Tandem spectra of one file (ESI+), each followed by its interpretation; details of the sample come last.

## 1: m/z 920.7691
strong (>30%): 67.0551 [C5H7+] 79.0550 [C6H7+] 81.0707 [C6H9+] 91.0549 [C7H7+] 93.0705 [C7H9+] 95.0862 [C7H11+] 105.0705 [C8H9+] 107.0862 [C8H11+] 119.0861 [C9H11+] 121.1017 [C9H13+] 599.5042 [C39H67O4+] 623.5048 [C41H67O4+]
medium (5-30%): 69.0707 [C5H9+] 83.0863 [C6H11+] 109.1017 [C8H13+] 117.0703 [C9H9+] 123.1172 [C9H15+] 131.0860 [C10H11+] 133.1015 [C10H13+] 135.1172 [C10H15+] 147.1169 [C11H15+] 203.1797 [C15H23+] 287.2374 [C20H31O+] 337.2747 [C21H37O3+] 573.4891 [C37H65O4+] 600.5070 624.5082 625.5208 [C41H69O4+]
Result: [M+NH4]+ of TG 56:8, C59H98O6 (rule-based lipid annotation). Retention time: 15.8 min.

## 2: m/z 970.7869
strong (>30%): 69.0707 [C5H9+] 79.0550 [C6H7+] 81.0707 [C6H9+] 83.0862 [C6H11+] 91.0549 [C7H7+] 93.0706 [C7H9+] 95.0862 [C7H11+] 105.0705 [C8H9+] 107.0860 [C8H11+] 109.1018 [C8H13+] 117.0704 [C9H9+] 119.0860 [C9H11+] 121.1015 [C9H13+] 131.0859 [C10H11+] 133.1016 [C10H13+] 623.5057 [C41H67O4+] 625.5200 [C41H69O4+] 626.5217 649.5209 [C43H69O4+]
medium (5-30%): 129.0704 [C10H9+] 135.1172 [C10H15+] 145.1015 [C11H13+] 157.1015 [C12H13+] 159.1172 [C12H15+] 203.1801 [C15H23+] 339.2899 [C21H39O3+] 673.4523 [C43H61O6+] 697.5225 [C47H69O4+]
Result: The ion is C63H104NO6+. Retention time: 15.8 min.

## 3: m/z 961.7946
strong (>30%): 88.1128 [C5H14N+]
medium (5-30%): 71.0865 [C5H11+] 80.9485 81.0707 [C6H9+] 82.9455 89.1161 91.9333 95.0863 [C7H11+] 579.5355 [C37H71O4+] 661.4362 689.4706 901.7150 902.7220
Result: The ion is C61H105N2O6+. This ion alone may not settle the call. Retention time: 15.9 min.

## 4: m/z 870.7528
strong (>30%): 67.0551 [C5H7+] 69.0707 [C5H9+] 81.0707 [C6H9+] 93.0706 [C7H9+] 95.0862 [C7H11+] 109.1018 [C8H13+] 573.4890 [C37H65O4+] 599.5047 [C39H67O4+]
medium (5-30%): 79.0551 [C6H7+] 83.0863 [C6H11+] 91.0549 [C7H7+] 97.1019 [C7H13+] 105.0705 [C8H9+] 107.0862 [C8H11+] 121.1017 [C9H13+] 123.1173 [C9H15+] 133.1016 [C10H13+] 135.1172 [C10H15+] 147.1173 [C11H15+] 159.1171 [C12H15+] 161.1328 [C12H17+] 263.2366 367.3365 [C27H43+] 399.3627 [C28H47O+] 574.4925 575.5059 [C37H67O4+] 600.5081 853.7298 [C55H97O6+ (loss of NH3)]
Result: triacylglycerol; TG 52:5; C55H96O6; [M+NH4]+. Only the total of carbons and double bonds is known. Retention time: 15.9 min.

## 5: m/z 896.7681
strong (>30%): 67.0551 [C5H7+] 81.0707 [C6H9+] 95.0862 [C7H11+] 599.5047 [C39H67O4+]
medium (5-30%): 69.0707 [C5H9+] 79.0550 [C6H7+] 83.0862 [C6H11+] 91.0549 [C7H7+] 93.0706 [C7H9+] 97.1018 [C7H13+] 105.0705 [C8H9+] 107.0862 [C8H11+] 109.1018 [C8H13+] 119.0860 [C9H11+] 121.1016 [C9H13+] 123.1172 [C9H15+] 133.1015 [C10H13+] 135.1173 [C10H15+] 147.1169 [C11H15+] 161.1329 [C12H17+] 263.2372 [C18H31O+] 600.5081 879.7463 [C57H99O6+ (loss of NH3)]
weak (<5%): 137.1328 [C10H17+] 337.2748 [C21H37O3+]
Result: triacylglycerol; TG 54:6; C57H98O6; [M+NH4]+. Retention time: 15.9 min.

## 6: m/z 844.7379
strong (>30%): 67.0551 [C5H7+] 69.0707 [C5H9+] 81.0707 [C6H9+] 95.0862 [C7H11+] 109.1017 [C8H13+] 547.4739 [C35H63O4+] 573.4891 [C37H65O4+] 599.5045 [C39H67O4+]
medium (5-30%): 59.0612 71.0863 [C5H11+] 79.0551 [C6H7+] 83.0863 [C6H11+] 85.1022 [C6H13+] 88.1128 91.0547 [C7H7+] 91.9321 93.0706 [C7H9+] 97.1019 [C7H13+] 107.0860 [C8H11+] 121.1016 [C9H13+] 123.1174 [C9H15+] 135.1173 [C10H15+] 545.4592 [C35H61O4+] 548.4761 549.4904 [C35H65O4+] 571.4745 [C37H63O4+] 574.4945 600.5068
Result: The ion is C53H98NO6+. Retention time: 15.9 min.

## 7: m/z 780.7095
strong (>30%): 57.0708 [C4H9+] 59.0612 67.0551 [C5H7+] 69.0707 [C5H9+] 71.0864 [C5H11+] 81.0707 [C6H9+] 83.0863 [C6H11+] 85.1020 [C6H13+] 95.0863 [C7H11+] 109.1018 [C8H13+] 481.4256 [C30H57O4+] 507.4414 [C32H59O4+] 509.4571 [C32H61O4+] 521.4592 [C33H61O4+] 535.4703
medium (5-30%): 91.9280 93.0707 [C7H9+] 97.1019 [C7H13+] 121.1017 [C9H13+] 123.1173 [C9H15+] 135.1173 [C10H15+] 184.0739 369.3500 495.4431 [C31H59O4+] 522.4603 549.4903 [C35H65O4+] 563.5044 [C36H67O4+] 577.5187
Result: [M+NH4]+ of TG 45:1, C48H90O6 (rule-based lipid annotation). Only the total of carbons and double bonds is known. Retention time: 16.0 min.

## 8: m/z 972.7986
strong (>30%): 69.0707 [C5H9+] 79.0551 [C6H7+] 81.0707 [C6H9+] 88.1128 91.0550 [C7H7+] 93.0706 [C7H9+] 95.0862 [C7H11+] 105.0706 [C8H9+] 107.0862 [C8H11+] 109.1019 [C8H13+] 117.0705 [C9H9+] 119.0861 [C9H11+] 121.1016 [C9H13+] 131.0862 [C10H11+] 133.1018 [C10H13+] 625.5183 627.5347 [C41H71O4+] 651.5351 [C43H71O4+]
medium (5-30%): 83.0864 [C6H11+] 129.0704 [C10H9+] 135.1172 [C10H15+] 143.0860 [C11H11+] 145.1017 [C11H13+] 159.1170 [C12H15+] 161.1327 [C12H17+] 171.1172 [C13H15+] 626.5268 [C41H70O4+•] 673.5264 [C45H69O4+]
Result: The ion is C63H106NO6+. Retention time: 16.0 min.

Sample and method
Sample origin: Homo sapiens
Mass spectrometer: Q-Exactive
Preparation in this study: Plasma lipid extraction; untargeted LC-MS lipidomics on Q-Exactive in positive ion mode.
Method: positive mode LC-MS, Q-Exactive
Material: plasma
Clinical group: early-stage lung cancer
Data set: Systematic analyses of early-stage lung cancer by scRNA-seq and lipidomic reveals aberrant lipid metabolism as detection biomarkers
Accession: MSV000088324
